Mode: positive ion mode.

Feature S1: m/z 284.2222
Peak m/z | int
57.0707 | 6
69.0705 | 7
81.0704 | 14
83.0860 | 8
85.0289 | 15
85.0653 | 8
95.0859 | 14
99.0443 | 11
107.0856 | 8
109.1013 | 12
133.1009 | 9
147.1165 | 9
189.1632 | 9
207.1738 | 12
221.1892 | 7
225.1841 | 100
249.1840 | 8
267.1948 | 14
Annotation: Composition C16H30NO3+; not identified further. Estimated probability 0.99. Elutes at 4511 s.
Peaks: 57.0707: C4H9+ | 69.0705: C5H9+ | 81.0704: C6H9+ | 83.0860: C6H11+ | 85.0289: C4H5O2+ loss of C12H25NO | 85.0653: C5H9O+ loss of C11H21NO2 | 95.0859: C7H11+ loss of C9H19NO3 | 99.0443: C5H7O2+ loss of C11H23NO | 107.0856: C8H11+ loss of C8H19NO3 | 109.1013: C8H13+ loss of C8H17NO3 | 133.1009: C10H13+ loss of C6H17NO3 | 147.1165: C11H15+ loss of C5H15NO3 | 189.1632: C14H21+ loss of C2H9NO3 | 207.1738: C14H23O+ loss of C2H7NO2 | 221.1892: C15H25O+ loss of CH5NO2 | 225.1841: C14H25O2+ loss of C2H5NO | 249.1840: C16H25O2+ loss of H2O + NH3 | 267.1948: C16H27O3+ loss of NH3

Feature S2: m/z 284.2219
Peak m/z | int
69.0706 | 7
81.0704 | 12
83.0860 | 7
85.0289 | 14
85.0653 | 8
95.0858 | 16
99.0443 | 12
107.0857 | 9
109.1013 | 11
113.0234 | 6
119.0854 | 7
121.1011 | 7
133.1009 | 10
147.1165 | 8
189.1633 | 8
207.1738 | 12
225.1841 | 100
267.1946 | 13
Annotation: Composition C16H30NO3+; not identified further. Estimated probability 0.99. Elutes at 4510 s.
Peaks: 69.0706: C5H9+ | 81.0704: C6H9+ | 83.0860: C6H11+ | 85.0289: C4H5O2+ loss of C12H25NO | 85.0653: C5H9O+ loss of C11H21NO2 | 95.0858: C7H11+ loss of C9H19NO3 | 99.0443: C5H7O2+ loss of C11H23NO | 107.0857: C8H11+ loss of C8H19NO3 | 109.1013: C8H13+ loss of C8H17NO3 | 113.0234: C5H5O3+ loss of C11H25N | 119.0854: C9H11+ loss of C7H19NO3 | 121.1011: C9H13+ loss of C7H17NO3 | 133.1009: C10H13+ loss of C6H17NO3 | 147.1165: C11H15+ loss of C5H15NO3 | 189.1633: C14H21+ loss of C2H9NO3 | 207.1738: C14H23O+ loss of C2H7NO2 | 225.1841: C14H25O2+ loss of C2H5NO | 267.1946: C16H27O3+ loss of NH3

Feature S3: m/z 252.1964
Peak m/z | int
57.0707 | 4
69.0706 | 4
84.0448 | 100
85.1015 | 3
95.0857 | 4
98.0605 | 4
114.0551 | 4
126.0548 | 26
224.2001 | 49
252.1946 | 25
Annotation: Composition C15H26NO2+; not identified further. Estimated probability 1.00. Elutes at 4521 s.
Peaks: 84.0448: C4H6NO+ loss of C11H20O | 114.0551: C5H8NO2+ loss of C10H18 | 126.0548: C6H8NO2+ loss of C9H18 | 224.2001: C14H26NO+ loss of CO | 252.1946: C15H26NO2+ (precursor)

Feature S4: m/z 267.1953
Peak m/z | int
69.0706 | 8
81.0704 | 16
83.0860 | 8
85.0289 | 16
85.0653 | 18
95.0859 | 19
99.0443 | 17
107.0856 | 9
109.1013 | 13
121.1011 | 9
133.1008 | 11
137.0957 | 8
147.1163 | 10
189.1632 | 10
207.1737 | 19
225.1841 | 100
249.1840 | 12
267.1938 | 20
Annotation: Tentative composition C16H27O3+. Estimated probability 0.81. Elutes at 4510 s.
Peaks: 69.0706: C5H9+ loss of C11H18O3 | 81.0704: C6H9+ loss of C10H18O3 | 83.0860: C6H11+ loss of C10H16O3 | 85.0289: C4H5O2+ loss of C12H22O | 85.0653: C5H9O+ loss of C11H18O2 | 95.0859: C7H11+ loss of C9H16O3 | 99.0443: C5H7O2+ loss of C11H20O | 107.0856: C8H11+ loss of C8H16O3 | 109.1013: C8H13+ loss of C8H14O3 | 121.1011: C9H13+ loss of C7H14O3 | 133.1008: C10H13+ loss of C6H14O3 | 137.0957: C9H13O+ loss of C7H14O2 | 147.1163: C11H15+ loss of C5H12O3 | 189.1632: C14H21+ loss of C2H6O3 | 207.1737: C14H23O+ loss of C2H4O2 | 225.1841: C14H25O2+ loss of C2H2O | 249.1840: C16H25O2+ loss of H2O | 267.1938: C16H27O3+ (precursor)

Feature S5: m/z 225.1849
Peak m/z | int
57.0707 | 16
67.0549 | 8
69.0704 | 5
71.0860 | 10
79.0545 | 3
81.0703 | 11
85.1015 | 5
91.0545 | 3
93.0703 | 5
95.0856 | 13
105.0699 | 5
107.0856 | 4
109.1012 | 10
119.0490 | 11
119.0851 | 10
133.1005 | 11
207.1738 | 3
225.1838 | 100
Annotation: Composition C14H25O2+; not identified further. Estimated probability 1.00. Elutes at 4511 s.
Peaks: 57.0707: C4H9+ loss of C10H16O2 | 67.0549: C5H7+ loss of C9H18O2 | 69.0704: C5H9+ loss of C9H16O2 | 71.0860: C5H11+ loss of C9H14O2 | 79.0545: C6H7+ loss of C8H18O2 | 81.0703: C6H9+ loss of C8H16O2 | 85.1015: C6H13+ loss of C8H12O2 | 91.0545: C7H7+ loss of C7H18O2 | 93.0703: C7H9+ loss of C7H16O2 | 95.0856: C7H11+ loss of C7H14O2 | 105.0699: C8H9+ loss of C6H16O2 | 107.0856: C8H11+ loss of C6H14O2 | 109.1012: C8H13+ loss of C6H12O2 | 119.0851: C9H11+ loss of C5H14O2 | 207.1738: C14H23O+ loss of H2O | 225.1838: C14H25O2+ (precursor)

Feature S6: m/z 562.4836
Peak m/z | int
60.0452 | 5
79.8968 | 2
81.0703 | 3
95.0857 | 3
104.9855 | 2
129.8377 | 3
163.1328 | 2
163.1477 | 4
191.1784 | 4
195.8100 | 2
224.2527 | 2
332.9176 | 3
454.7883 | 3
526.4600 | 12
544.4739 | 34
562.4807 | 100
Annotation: Ion C35H64NO4+, likely [M+H]+ of C35H63NO4; structure open. Estimated probability 0.83. Elutes at 4513 s.
Candidates for C35H63NO4 [M+H]+, with the chance of each: 35-aminobacteriohopane-31,32,33,34-tetrol, CC(CC(O)C(O)C(O)C(O)CN)C1CCC2(C)C1CCC1(C)C2CCC2C3(C)CCCC(C)(C)C3CCC21C 37% | CC1(C)CCCC2(C)C1CCC1(C)C2CCC2C3(C)CCC(C(CO)CCC(O)C(O)C(O)CN)C3CCC21C (in silico) 3% | something else 60%
Peaks: 60.0452: C2H6NO+ | 81.0703: C6H9+ | 95.0857: C7H11+ | 163.1328: C8H19O3+ | 163.1477: C12H19+ | 191.1784: C14H23+ | 526.4600: C35H60NO2+ loss of 2 H2O | 544.4739: C35H62NO3+ loss of H2O | 562.4807: C35H64NO4+ (precursor)

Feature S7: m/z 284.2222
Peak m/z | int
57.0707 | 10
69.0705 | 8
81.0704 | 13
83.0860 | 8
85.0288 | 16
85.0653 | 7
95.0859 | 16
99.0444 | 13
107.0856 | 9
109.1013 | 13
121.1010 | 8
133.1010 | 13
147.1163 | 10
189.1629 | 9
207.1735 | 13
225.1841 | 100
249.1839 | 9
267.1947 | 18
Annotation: Composition C16H30NO3+; not identified further. Estimated probability 0.99. Elutes at 4514 s.
Peaks: 57.0707: C4H9+ | 69.0705: C5H9+ | 81.0704: C6H9+ | 83.0860: C6H11+ | 85.0288: C4H5O2+ loss of C12H25NO | 85.0653: C5H9O+ loss of C11H21NO2 | 95.0859: C7H11+ loss of C9H19NO3 | 99.0444: C5H7O2+ loss of C11H23NO | 107.0856: C8H11+ loss of C8H19NO3 | 109.1013: C8H13+ loss of C8H17NO3 | 121.1010: C9H13+ loss of C7H17NO3 | 133.1010: C10H13+ loss of C6H17NO3 | 147.1163: C11H15+ loss of C5H15NO3 | 189.1629: C14H21+ loss of C2H9NO3 | 207.1735: C14H23O+ loss of C2H7NO2 | 225.1841: C14H25O2+ loss of C2H5NO | 249.1839: C16H25O2+ loss of H2O + NH3 | 267.1947: C16H27O3+ loss of NH3

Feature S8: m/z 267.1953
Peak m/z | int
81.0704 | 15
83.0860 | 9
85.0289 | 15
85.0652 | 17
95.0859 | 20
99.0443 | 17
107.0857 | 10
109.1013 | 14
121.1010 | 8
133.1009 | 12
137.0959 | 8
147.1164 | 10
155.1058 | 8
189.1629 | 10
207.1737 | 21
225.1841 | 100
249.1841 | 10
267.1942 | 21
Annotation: Tentative composition C16H27O3+. Estimated probability 0.81. Elutes at 4509 s.
Peaks: 81.0704: C6H9+ loss of C10H18O3 | 83.0860: C6H11+ loss of C10H16O3 | 85.0289: C4H5O2+ loss of C12H22O | 85.0652: C5H9O+ loss of C11H18O2 | 95.0859: C7H11+ loss of C9H16O3 | 99.0443: C5H7O2+ loss of C11H20O | 107.0857: C8H11+ loss of C8H16O3 | 109.1013: C8H13+ loss of C8H14O3 | 121.1010: C9H13+ loss of C7H14O3 | 133.1009: C10H13+ loss of C6H14O3 | 137.0959: C9H13O+ loss of C7H14O2 | 147.1164: C11H15+ loss of C5H12O3 | 155.1058: C9H15O2+ loss of C7H12O | 189.1629: C14H21+ loss of C2H6O3 | 207.1737: C14H23O+ loss of C2H4O2 | 225.1841: C14H25O2+ loss of C2H2O | 249.1841: C16H25O2+ loss of H2O | 267.1942: C16H27O3+ (precursor)

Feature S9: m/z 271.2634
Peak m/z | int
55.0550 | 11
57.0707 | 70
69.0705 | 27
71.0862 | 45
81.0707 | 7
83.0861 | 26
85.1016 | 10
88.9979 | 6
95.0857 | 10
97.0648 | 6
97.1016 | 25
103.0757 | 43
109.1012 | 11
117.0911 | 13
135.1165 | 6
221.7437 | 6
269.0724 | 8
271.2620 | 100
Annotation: Ion C17H35O2+, likely [M+H]+ of C17H34O2; structure open. Class: Fatty Acyls. Estimated probability 0.95. Elutes at 4520 s.
Candidates for C17H34O2 [M+H]+, with the chance of each: Methyl hexadecanoate, CCCCCCCCCCCCCCCC(=O)OC 37% | something else 63%
Peaks: 55.0550: C4H7+ | 57.0707: C4H9+ | 69.0705: C5H9+ | 71.0862: C5H11+ | 81.0707: C6H9+ loss of C11H26O2 | 83.0861: C6H11+ loss of C11H24O2 | 85.1016: C6H13+ loss of C11H22O2 | 95.0857: C7H11+ loss of C10H24O2 | 97.0648: C6H9O+ loss of C11H26O | 97.1016: C7H13+ loss of C10H22O2 | 103.0757: C5H11O2+ loss of C12H24 | 109.1012: C8H13+ loss of C9H22O2 | 117.0911: C6H13O2+ loss of C11H22 | 135.1165: C10H15+ loss of C7H20O2 | 271.2620: C17H35O2+ (precursor)

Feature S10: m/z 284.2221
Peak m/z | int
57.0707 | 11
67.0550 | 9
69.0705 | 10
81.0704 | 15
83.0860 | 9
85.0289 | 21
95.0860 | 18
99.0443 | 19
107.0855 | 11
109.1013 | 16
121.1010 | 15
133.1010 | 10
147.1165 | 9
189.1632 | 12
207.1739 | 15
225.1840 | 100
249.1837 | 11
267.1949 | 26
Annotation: Composition C16H30NO3+; not identified further. Estimated probability 0.99. Elutes at 4515 s.
Peaks: 57.0707: C4H9+ | 67.0550: C5H7+ | 69.0705: C5H9+ | 81.0704: C6H9+ | 83.0860: C6H11+ | 85.0289: C4H5O2+ loss of C12H25NO | 95.0860: C7H11+ loss of C9H19NO3 | 99.0443: C5H7O2+ loss of C11H23NO | 107.0855: C8H11+ loss of C8H19NO3 | 109.1013: C8H13+ loss of C8H17NO3 | 121.1010: C9H13+ loss of C7H17NO3 | 133.1010: C10H13+ loss of C6H17NO3 | 147.1165: C11H15+ loss of C5H15NO3 | 189.1632: C14H21+ loss of C2H9NO3 | 207.1739: C14H23O+ loss of C2H7NO2 | 225.1840: C14H25O2+ loss of C2H5NO | 249.1837: C16H25O2+ loss of H2O + NH3 | 267.1949: C16H27O3+ loss of NH3

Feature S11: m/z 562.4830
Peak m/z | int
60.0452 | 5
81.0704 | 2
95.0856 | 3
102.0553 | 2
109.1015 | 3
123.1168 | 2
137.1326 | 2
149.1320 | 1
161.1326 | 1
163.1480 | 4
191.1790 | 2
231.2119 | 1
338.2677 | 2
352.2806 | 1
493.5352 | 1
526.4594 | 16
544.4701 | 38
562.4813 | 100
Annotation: Ion C35H64NO4+, likely [M+H]+ of C35H63NO4; structure open. Estimated probability 0.97. Elutes at 4511 s.
Candidates for C35H63NO4 [M+H]+, with the chance of each: 35-aminobacteriohopane-31,32,33,34-tetrol, CC(CC(O)C(O)C(O)C(O)CN)C1CCC2(C)C1CCC1(C)C2CCC2C3(C)CCCC(C)(C)C3CCC21C 16% | CC(C(O)C(O)C(O)C(O)CN)C1CCC2(C)C1CCC1(C)C2CCC2C3(C)CCC(C)C(C)(C)C3CCC21C (in silico) 5% | something else 79%
Peaks: 60.0452: C2H6NO+ | 81.0704: C6H9+ | 95.0856: C7H11+ | 102.0553: C4H8NO2+ | 109.1015: C8H13+ | 123.1168: C9H15+ | 137.1326: C10H17+ | 163.1480: C12H19+ | 191.1790: C14H23+ | 338.2677: C20H36NO3+ | 526.4594: C35H60NO2+ loss of 2 H2O | 544.4701: C35H62NO3+ loss of H2O | 562.4813: C35H64NO4+ (precursor)

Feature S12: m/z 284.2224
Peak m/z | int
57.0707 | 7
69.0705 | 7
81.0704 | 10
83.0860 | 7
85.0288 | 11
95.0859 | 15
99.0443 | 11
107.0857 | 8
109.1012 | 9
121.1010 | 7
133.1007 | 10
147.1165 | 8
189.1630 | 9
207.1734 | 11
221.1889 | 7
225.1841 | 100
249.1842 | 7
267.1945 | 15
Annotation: Composition C16H30NO3+; not identified further. Estimated probability 0.99. Elutes at 4512 s.
Peaks: 57.0707: C4H9+ | 69.0705: C5H9+ | 81.0704: C6H9+ | 83.0860: C6H11+ | 85.0288: C4H5O2+ loss of C12H25NO | 95.0859: C7H11+ loss of C9H19NO3 | 99.0443: C5H7O2+ loss of C11H23NO | 107.0857: C8H11+ loss of C8H19NO3 | 109.1012: C8H13+ loss of C8H17NO3 | 121.1010: C9H13+ loss of C7H17NO3 | 133.1007: C10H13+ loss of C6H17NO3 | 147.1165: C11H15+ loss of C5H15NO3 | 189.1630: C14H21+ loss of C2H9NO3 | 207.1734: C14H23O+ loss of C2H7NO2 | 221.1889: C15H25O+ loss of CH5NO2 | 225.1841: C14H25O2+ loss of C2H5NO | 249.1842: C16H25O2+ loss of H2O + NH3 | 267.1945: C16H27O3+ loss of NH3

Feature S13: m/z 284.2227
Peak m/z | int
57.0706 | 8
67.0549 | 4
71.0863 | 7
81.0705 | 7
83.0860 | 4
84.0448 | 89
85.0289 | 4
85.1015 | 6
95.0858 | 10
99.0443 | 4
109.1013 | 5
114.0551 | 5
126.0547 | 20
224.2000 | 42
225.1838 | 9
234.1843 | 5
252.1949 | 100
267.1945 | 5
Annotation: Composition C16H30NO3+; not identified further. Estimated probability 0.98. Elutes at 4521 s.
Peaks: 57.0706: C4H9+ | 71.0863: C5H11+ | 81.0705: C6H9+ | 84.0448: C4H6NO+ | 85.1015: C6H13+ loss of C10H17NO3 | 95.0858: C7H11+ loss of C9H19NO3 | 99.0443: C5H7O2+ loss of C11H23NO | 109.1013: C8H13+ loss of C8H17NO3 | 114.0551: C5H8NO2+ loss of C11H22O | 126.0547: C6H8NO2+ loss of C10H22O | 224.2000: C14H26NO+ loss of C2H4O2 | 225.1838: C14H25O2+ loss of C2H5NO | 234.1843: C15H24NO+ loss of CH6O2 | 252.1949: C15H26NO2+ loss of CH4O | 267.1945: C16H27O3+ loss of NH3

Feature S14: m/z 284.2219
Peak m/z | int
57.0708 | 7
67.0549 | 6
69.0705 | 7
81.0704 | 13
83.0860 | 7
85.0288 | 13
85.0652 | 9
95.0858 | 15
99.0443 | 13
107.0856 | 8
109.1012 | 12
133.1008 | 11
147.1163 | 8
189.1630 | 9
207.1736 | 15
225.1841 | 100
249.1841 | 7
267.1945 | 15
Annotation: Composition C16H30NO3+; not identified further. Estimated probability 0.99. Elutes at 4508 s.
Peaks: 57.0708: C4H9+ | 67.0549: C5H7+ | 69.0705: C5H9+ | 81.0704: C6H9+ | 83.0860: C6H11+ | 85.0288: C4H5O2+ loss of C12H25NO | 85.0652: C5H9O+ loss of C11H21NO2 | 95.0858: C7H11+ loss of C9H19NO3 | 99.0443: C5H7O2+ loss of C11H23NO | 107.0856: C8H11+ loss of C8H19NO3 | 109.1012: C8H13+ loss of C8H17NO3 | 133.1008: C10H13+ loss of C6H17NO3 | 147.1163: C11H15+ loss of C5H15NO3 | 189.1630: C14H21+ loss of C2H9NO3 | 207.1736: C14H23O+ loss of C2H7NO2 | 225.1841: C14H25O2+ loss of C2H5NO | 249.1841: C16H25O2+ loss of H2O + NH3 | 267.1945: C16H27O3+ loss of NH3

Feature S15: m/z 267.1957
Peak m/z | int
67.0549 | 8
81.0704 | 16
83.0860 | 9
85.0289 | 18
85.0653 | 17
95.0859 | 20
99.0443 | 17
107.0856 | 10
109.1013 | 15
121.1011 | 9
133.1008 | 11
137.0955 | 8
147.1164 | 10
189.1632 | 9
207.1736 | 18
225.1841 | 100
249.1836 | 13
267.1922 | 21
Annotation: Tentative composition C16H27O3+. Estimated probability 0.81. Elutes at 4513 s.
Peaks: 67.0549: C5H7+ | 81.0704: C6H9+ loss of C10H18O3 | 83.0860: C6H11+ loss of C10H16O3 | 85.0289: C4H5O2+ loss of C12H22O | 85.0653: C5H9O+ loss of C11H18O2 | 95.0859: C7H11+ loss of C9H16O3 | 99.0443: C5H7O2+ loss of C11H20O | 107.0856: C8H11+ loss of C8H16O3 | 109.1013: C8H13+ loss of C8H14O3 | 121.1011: C9H13+ loss of C7H14O3 | 133.1008: C10H13+ loss of C6H14O3 | 137.0955: C9H13O+ loss of C7H14O2 | 147.1164: C11H15+ loss of C5H12O3 | 189.1632: C14H21+ loss of C2H6O3 | 207.1736: C14H23O+ loss of C2H4O2 | 225.1841: C14H25O2+ loss of C2H2O | 249.1836: C16H25O2+ loss of H2O | 267.1922: C16H27O3+ (precursor)

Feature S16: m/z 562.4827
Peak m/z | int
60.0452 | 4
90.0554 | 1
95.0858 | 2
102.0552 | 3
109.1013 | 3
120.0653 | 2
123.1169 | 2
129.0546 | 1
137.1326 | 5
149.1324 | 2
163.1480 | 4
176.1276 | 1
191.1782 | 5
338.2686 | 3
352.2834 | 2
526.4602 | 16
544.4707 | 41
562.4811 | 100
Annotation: Ion C35H64NO4+, likely [M+H]+ of C35H63NO4; structure open. Estimated probability 0.98. Elutes at 4507 s.
Candidates for C35H63NO4 [M+H]+, with the chance of each: 35-aminobacteriohopane-31,32,33,34-tetrol, CC(CC(O)C(O)C(O)C(O)CN)C1CCC2(C)C1CCC1(C)C2CCC2C3(C)CCCC(C)(C)C3CCC21C 16% | CC(C(O)C(O)C(O)C(O)CN)C1CCC2(C)C1CCC1(C)C2CCC2C3(C)CCC(C)C(C)(C)C3CCC21C (in silico) 5% | something else 79%
Peaks: 60.0452: C2H6NO+ | 102.0552: C4H8NO2+ | 109.1013: C8H13+ | 123.1169: C9H15+ | 137.1326: C10H17+ | 163.1480: C12H19+ | 191.1782: C14H23+ | 338.2686: C20H36NO3+ | 352.2834: C21H38NO3+ | 526.4602: C35H60NO2+ loss of 2 H2O | 544.4707: C35H62NO3+ loss of H2O | 562.4811: C35H64NO4+ (precursor)

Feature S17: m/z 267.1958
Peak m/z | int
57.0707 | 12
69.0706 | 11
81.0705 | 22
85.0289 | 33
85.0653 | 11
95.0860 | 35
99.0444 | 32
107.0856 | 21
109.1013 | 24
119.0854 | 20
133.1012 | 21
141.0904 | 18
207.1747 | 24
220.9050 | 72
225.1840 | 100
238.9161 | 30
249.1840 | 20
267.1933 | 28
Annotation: Composition C16H27O3+; not identified further. Estimated probability 0.99. Elutes at 4520 s.
Peaks: 57.0707: C4H9+ | 69.0706: C5H9+ loss of C11H18O3 | 81.0705: C6H9+ loss of C10H18O3 | 85.0289: C4H5O2+ loss of C12H22O | 85.0653: C5H9O+ loss of C11H18O2 | 95.0860: C7H11+ loss of C9H16O3 | 99.0444: C5H7O2+ loss of C11H20O | 107.0856: C8H11+ loss of C8H16O3 | 109.1013: C8H13+ loss of C8H14O3 | 119.0854: C9H11+ loss of C7H16O3 | 133.1012: C10H13+ loss of C6H14O3 | 141.0904: C8H13O2+ loss of C8H14O | 207.1747: C14H23O+ loss of C2H4O2 | 225.1840: C14H25O2+ loss of C2H2O | 249.1840: C16H25O2+ loss of H2O | 267.1933: C16H27O3+ (precursor)

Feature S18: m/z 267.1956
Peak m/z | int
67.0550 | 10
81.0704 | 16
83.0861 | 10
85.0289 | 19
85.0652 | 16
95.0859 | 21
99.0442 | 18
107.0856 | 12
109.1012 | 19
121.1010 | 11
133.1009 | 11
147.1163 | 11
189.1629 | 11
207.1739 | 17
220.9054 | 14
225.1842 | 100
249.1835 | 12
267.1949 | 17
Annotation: Tentative composition C16H27O3+. Estimated probability 0.81. Elutes at 4515 s.
Peaks: 67.0550: C5H7+ | 81.0704: C6H9+ loss of C10H18O3 | 83.0861: C6H11+ loss of C10H16O3 | 85.0289: C4H5O2+ loss of C12H22O | 85.0652: C5H9O+ loss of C11H18O2 | 95.0859: C7H11+ loss of C9H16O3 | 99.0442: C5H7O2+ loss of C11H20O | 107.0856: C8H11+ loss of C8H16O3 | 109.1012: C8H13+ loss of C8H14O3 | 121.1010: C9H13+ loss of C7H14O3 | 133.1009: C10H13+ loss of C6H14O3 | 147.1163: C11H15+ loss of C5H12O3 | 189.1629: C14H21+ loss of C2H6O3 | 207.1739: C14H23O+ loss of C2H4O2 | 225.1842: C14H25O2+ loss of C2H2O | 249.1835: C16H25O2+ loss of H2O | 267.1949: C16H27O3+ (precursor)

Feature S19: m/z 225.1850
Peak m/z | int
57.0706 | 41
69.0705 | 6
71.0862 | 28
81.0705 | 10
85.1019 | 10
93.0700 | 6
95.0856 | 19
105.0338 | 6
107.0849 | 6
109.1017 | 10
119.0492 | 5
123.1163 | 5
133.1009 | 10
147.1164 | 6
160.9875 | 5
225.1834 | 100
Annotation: Composition C14H25O2+; not identified further. Estimated probability 1.00. Elutes at 4514 s.
Peaks: 57.0706: C4H9+ loss of C10H16O2 | 69.0705: C5H9+ loss of C9H16O2 | 71.0862: C5H11+ loss of C9H14O2 | 81.0705: C6H9+ loss of C8H16O2 | 85.1019: C6H13+ loss of C8H12O2 | 93.0700: C7H9+ loss of C7H16O2 | 95.0856: C7H11+ loss of C7H14O2 | 107.0849: C8H11+ loss of C6H14O2 | 109.1017: C8H13+ loss of C6H12O2 | 123.1163: C9H15+ loss of C5H10O2 | 147.1164: C11H15+ loss of C3H10O2 | 225.1834: C14H25O2+ (precursor)

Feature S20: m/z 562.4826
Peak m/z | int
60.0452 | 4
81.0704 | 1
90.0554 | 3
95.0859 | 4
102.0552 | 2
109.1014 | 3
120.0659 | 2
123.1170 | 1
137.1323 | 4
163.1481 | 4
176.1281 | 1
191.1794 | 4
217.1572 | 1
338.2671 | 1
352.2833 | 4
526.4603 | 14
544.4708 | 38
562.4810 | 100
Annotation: Ion C35H64NO4+, likely [M+H]+ of C35H63NO4; structure open. Estimated probability 0.97. Elutes at 4509 s.
Candidates for C35H63NO4 [M+H]+, with the chance of each: 35-aminobacteriohopane-31,32,33,34-tetrol, CC(CC(O)C(O)C(O)C(O)CN)C1CCC2(C)C1CCC1(C)C2CCC2C3(C)CCCC(C)(C)C3CCC21C 16% | CC(C(O)C(O)C(O)C(O)CN)C1CCC2(C)C1CCC1(C)C2CCC2C3(C)CCC(C)C(C)(C)C3CCC21C (in silico) 5% | something else 79%
Peaks: 60.0452: C2H6NO+ | 90.0554: C3H8NO2+ | 95.0859: C7H11+ | 102.0552: C4H8NO2+ | 109.1014: C8H13+ | 120.0659: C4H10NO3+ | 137.1323: C10H17+ | 163.1481: C12H19+ | 191.1794: C14H23+ | 352.2833: C21H38NO3+ | 526.4603: C35H60NO2+ loss of 2 H2O | 544.4708: C35H62NO3+ loss of H2O | 562.4810: C35H64NO4+ (precursor)

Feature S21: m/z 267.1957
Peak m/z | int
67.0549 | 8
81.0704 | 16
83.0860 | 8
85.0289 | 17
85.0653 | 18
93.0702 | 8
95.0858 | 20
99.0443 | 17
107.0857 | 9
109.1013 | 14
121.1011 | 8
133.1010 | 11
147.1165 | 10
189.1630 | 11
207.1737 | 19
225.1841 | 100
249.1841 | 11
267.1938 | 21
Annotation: Tentative composition C16H27O3+. Estimated probability 0.81. Elutes at 4512 s.
Peaks: 67.0549: C5H7+ | 81.0704: C6H9+ loss of C10H18O3 | 83.0860: C6H11+ loss of C10H16O3 | 85.0289: C4H5O2+ loss of C12H22O | 85.0653: C5H9O+ loss of C11H18O2 | 93.0702: C7H9+ loss of C9H18O3 | 95.0858: C7H11+ loss of C9H16O3 | 99.0443: C5H7O2+ loss of C11H20O | 107.0857: C8H11+ loss of C8H16O3 | 109.1013: C8H13+ loss of C8H14O3 | 121.1011: C9H13+ loss of C7H14O3 | 133.1010: C10H13+ loss of C6H14O3 | 147.1165: C11H15+ loss of C5H12O3 | 189.1630: C14H21+ loss of C2H6O3 | 207.1737: C14H23O+ loss of C2H4O2 | 225.1841: C14H25O2+ loss of C2H2O | 249.1841: C16H25O2+ loss of H2O | 267.1938: C16H27O3+ (precursor)

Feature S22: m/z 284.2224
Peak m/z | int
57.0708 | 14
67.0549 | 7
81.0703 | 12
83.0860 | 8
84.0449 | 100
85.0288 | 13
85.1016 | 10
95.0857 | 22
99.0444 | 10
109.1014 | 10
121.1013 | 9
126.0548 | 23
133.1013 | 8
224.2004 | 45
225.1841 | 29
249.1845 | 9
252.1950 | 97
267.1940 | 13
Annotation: Composition C16H30NO3+; not identified further. Estimated probability 0.98. Elutes at 4520 s.
Peaks: 57.0708: C4H9+ | 67.0549: C5H7+ | 81.0703: C6H9+ | 83.0860: C6H11+ | 84.0449: C4H6NO+ | 85.0288: C4H5O2+ loss of C12H25NO | 85.1016: C6H13+ loss of C10H17NO3 | 95.0857: C7H11+ loss of C9H19NO3 | 99.0444: C5H7O2+ loss of C11H23NO | 109.1014: C8H13+ loss of C8H17NO3 | 121.1013: C9H13+ loss of C7H17NO3 | 126.0548: C6H8NO2+ loss of C10H22O | 133.1013: C10H13+ loss of C6H17NO3 | 224.2004: C14H26NO+ loss of C2H4O2 | 225.1841: C14H25O2+ loss of C2H5NO | 249.1845: C16H25O2+ loss of H2O + NH3 | 252.1950: C15H26NO2+ loss of CH4O | 267.1940: C16H27O3+ loss of NH3

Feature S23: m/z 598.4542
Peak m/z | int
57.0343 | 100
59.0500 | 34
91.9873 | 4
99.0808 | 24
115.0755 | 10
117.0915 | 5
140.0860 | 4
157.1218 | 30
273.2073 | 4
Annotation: Ion C30H64NO10+, likely [M+NH4]+ of C30H60O10; structure open. Class: Organooxygen compounds. Estimated probability 0.95. Elutes at 4521 s.
Candidates for C30H60O10 [M+NH4]+, with the chance of each: C=CCOCC(C)OCC(C)OCC(C)OCC(C)OCC(C)OCC(C)OCC(C)OCC(C)OCC(C)O (in silico) 18% | C=CCOC(C)COC(C)COC(C)COC(C)COC(C)COC(C)COC(C)COC(C)COC(C)CO (in silico) 5% | something else 77%
Peaks: 57.0343: C3H5O+ | 59.0500: C3H7O+ | 99.0808: C6H11O+ | 115.0755: C6H11O2+ | 117.0915: C6H13O2+ | 157.1218: C9H17O2+

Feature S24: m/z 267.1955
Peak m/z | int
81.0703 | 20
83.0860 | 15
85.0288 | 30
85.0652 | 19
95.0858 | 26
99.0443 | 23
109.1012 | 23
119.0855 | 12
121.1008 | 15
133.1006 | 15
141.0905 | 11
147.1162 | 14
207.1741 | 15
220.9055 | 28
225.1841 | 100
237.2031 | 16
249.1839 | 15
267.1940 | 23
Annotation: Tentative composition C16H27O3+. Estimated probability 0.81. Elutes at 4516 s.
Peaks: 81.0703: C6H9+ loss of C10H18O3 | 83.0860: C6H11+ loss of C10H16O3 | 85.0288: C4H5O2+ loss of C12H22O | 85.0652: C5H9O+ loss of C11H18O2 | 95.0858: C7H11+ loss of C9H16O3 | 99.0443: C5H7O2+ loss of C11H20O | 109.1012: C8H13+ loss of C8H14O3 | 119.0855: C9H11+ loss of C7H16O3 | 121.1008: C9H13+ loss of C7H14O3 | 133.1006: C10H13+ loss of C6H14O3 | 141.0905: C8H13O2+ loss of C8H14O | 147.1162: C11H15+ loss of C5H12O3 | 207.1741: C14H23O+ loss of C2H4O2 | 225.1841: C14H25O2+ loss of C2H2O | 249.1839: C16H25O2+ loss of H2O | 267.1940: C16H27O3+ (precursor)

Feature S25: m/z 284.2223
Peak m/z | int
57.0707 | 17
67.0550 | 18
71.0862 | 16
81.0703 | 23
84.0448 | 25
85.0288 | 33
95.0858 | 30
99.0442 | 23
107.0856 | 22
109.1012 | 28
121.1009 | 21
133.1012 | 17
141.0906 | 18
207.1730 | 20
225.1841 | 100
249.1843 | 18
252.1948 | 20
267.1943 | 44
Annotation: Composition C16H30NO3+; not identified further. Estimated probability 0.99. Elutes at 4517 s.
Peaks: 57.0707: C4H9+ | 67.0550: C5H7+ | 71.0862: C5H11+ | 81.0703: C6H9+ | 84.0448: C4H6NO+ | 85.0288: C4H5O2+ loss of C12H25NO | 95.0858: C7H11+ loss of C9H19NO3 | 99.0442: C5H7O2+ loss of C11H23NO | 107.0856: C8H11+ loss of C8H19NO3 | 109.1012: C8H13+ loss of C8H17NO3 | 121.1009: C9H13+ loss of C7H17NO3 | 133.1012: C10H13+ loss of C6H17NO3 | 141.0906: C8H13O2+ loss of C8H17NO | 207.1730: C14H23O+ loss of C2H7NO2 | 225.1841: C14H25O2+ loss of C2H5NO | 249.1843: C16H25O2+ loss of H2O + NH3 | 252.1948: C15H26NO2+ loss of CH4O | 267.1943: C16H27O3+ loss of NH3

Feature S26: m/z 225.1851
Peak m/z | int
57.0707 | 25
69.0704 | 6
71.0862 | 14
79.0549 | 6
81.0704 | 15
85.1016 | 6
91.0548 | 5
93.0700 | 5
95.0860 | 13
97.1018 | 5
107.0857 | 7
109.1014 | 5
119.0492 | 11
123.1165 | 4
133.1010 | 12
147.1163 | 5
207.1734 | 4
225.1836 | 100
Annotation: Composition C14H25O2+; not identified further. Estimated probability 1.00. Co-elutes with S21, which gives this ion as a fragment: possibly formed in the source. Elutes at 4512 s.
Peaks: 57.0707: C4H9+ loss of C10H16O2 | 69.0704: C5H9+ loss of C9H16O2 | 71.0862: C5H11+ loss of C9H14O2 | 79.0549: C6H7+ loss of C8H18O2 | 81.0704: C6H9+ loss of C8H16O2 | 85.1016: C6H13+ loss of C8H12O2 | 91.0548: C7H7+ loss of C7H18O2 | 93.0700: C7H9+ loss of C7H16O2 | 95.0860: C7H11+ loss of C7H14O2 | 97.1018: C7H13+ loss of C7H12O2 | 107.0857: C8H11+ loss of C6H14O2 | 109.1014: C8H13+ loss of C6H12O2 | 123.1165: C9H15+ loss of C5H10O2 | 147.1163: C11H15+ loss of C3H10O2 | 207.1734: C14H23O+ loss of H2O | 225.1836: C14H25O2+ (precursor)

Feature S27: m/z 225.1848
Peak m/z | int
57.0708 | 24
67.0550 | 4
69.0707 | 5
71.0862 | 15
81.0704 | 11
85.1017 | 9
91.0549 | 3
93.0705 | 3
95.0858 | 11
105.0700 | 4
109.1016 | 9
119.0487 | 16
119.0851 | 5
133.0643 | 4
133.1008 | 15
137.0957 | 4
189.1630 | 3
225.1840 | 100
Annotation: Composition C14H25O2+; not identified further. Estimated probability 0.99. Elutes at 4510 s.
Peaks: 57.0708: C4H9+ loss of C10H16O2 | 67.0550: C5H7+ loss of C9H18O2 | 69.0707: C5H9+ loss of C9H16O2 | 71.0862: C5H11+ loss of C9H14O2 | 81.0704: C6H9+ loss of C8H16O2 | 85.1017: C6H13+ loss of C8H12O2 | 91.0549: C7H7+ loss of C7H18O2 | 93.0705: C7H9+ loss of C7H16O2 | 95.0858: C7H11+ loss of C7H14O2 | 105.0700: C8H9+ loss of C6H16O2 | 109.1016: C8H13+ loss of C6H12O2 | 119.0851: C9H11+ loss of C5H14O2 | 137.0957: C9H13O+ loss of C5H12O | 189.1630: C14H21+ loss of 2 H2O | 225.1840: C14H25O2+ (precursor)

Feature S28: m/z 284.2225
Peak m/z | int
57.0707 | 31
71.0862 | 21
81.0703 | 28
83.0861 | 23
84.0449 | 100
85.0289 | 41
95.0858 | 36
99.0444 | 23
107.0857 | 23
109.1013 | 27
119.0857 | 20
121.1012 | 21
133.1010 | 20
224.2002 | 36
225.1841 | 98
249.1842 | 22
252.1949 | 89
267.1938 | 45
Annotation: Composition C16H30NO3+; not identified further. Estimated probability 0.99. Elutes at 4518 s.
Peaks: 57.0707: C4H9+ | 71.0862: C5H11+ | 81.0703: C6H9+ | 83.0861: C6H11+ | 84.0449: C4H6NO+ | 85.0289: C4H5O2+ loss of C12H25NO | 95.0858: C7H11+ loss of C9H19NO3 | 99.0444: C5H7O2+ loss of C11H23NO | 107.0857: C8H11+ loss of C8H19NO3 | 109.1013: C8H13+ loss of C8H17NO3 | 119.0857: C9H11+ loss of C7H19NO3 | 121.1012: C9H13+ loss of C7H17NO3 | 133.1010: C10H13+ loss of C6H17NO3 | 224.2002: C14H26NO+ loss of C2H4O2 | 225.1841: C14H25O2+ loss of C2H5NO | 249.1842: C16H25O2+ loss of H2O + NH3 | 252.1949: C15H26NO2+ loss of CH4O | 267.1938: C16H27O3+ loss of NH3

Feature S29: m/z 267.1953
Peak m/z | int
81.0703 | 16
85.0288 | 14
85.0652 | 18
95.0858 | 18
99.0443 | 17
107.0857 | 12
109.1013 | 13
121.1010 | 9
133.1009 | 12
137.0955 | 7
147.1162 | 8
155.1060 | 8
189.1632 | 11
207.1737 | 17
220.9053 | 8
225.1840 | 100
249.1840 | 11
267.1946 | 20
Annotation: Tentative composition C16H27O3+. Estimated probability 0.81. Elutes at 4507 s.
Peaks: 81.0703: C6H9+ loss of C10H18O3 | 85.0288: C4H5O2+ loss of C12H22O | 85.0652: C5H9O+ loss of C11H18O2 | 95.0858: C7H11+ loss of C9H16O3 | 99.0443: C5H7O2+ loss of C11H20O | 107.0857: C8H11+ loss of C8H16O3 | 109.1013: C8H13+ loss of C8H14O3 | 121.1010: C9H13+ loss of C7H14O3 | 133.1009: C10H13+ loss of C6H14O3 | 137.0955: C9H13O+ loss of C7H14O2 | 147.1162: C11H15+ loss of C5H12O3 | 155.1060: C9H15O2+ loss of C7H12O | 189.1632: C14H21+ loss of C2H6O3 | 207.1737: C14H23O+ loss of C2H4O2 | 225.1840: C14H25O2+ loss of C2H2O | 249.1840: C16H25O2+ loss of H2O | 267.1946: C16H27O3+ (precursor)

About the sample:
Sample origin: Streptomyces coelicolor
Mass spectrometer: Diones UltiMate 3000
Study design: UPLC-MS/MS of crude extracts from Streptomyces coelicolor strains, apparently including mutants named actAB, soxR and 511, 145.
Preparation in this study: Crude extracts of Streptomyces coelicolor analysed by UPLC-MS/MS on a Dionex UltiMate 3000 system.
Project: Streptomyces data August 2019
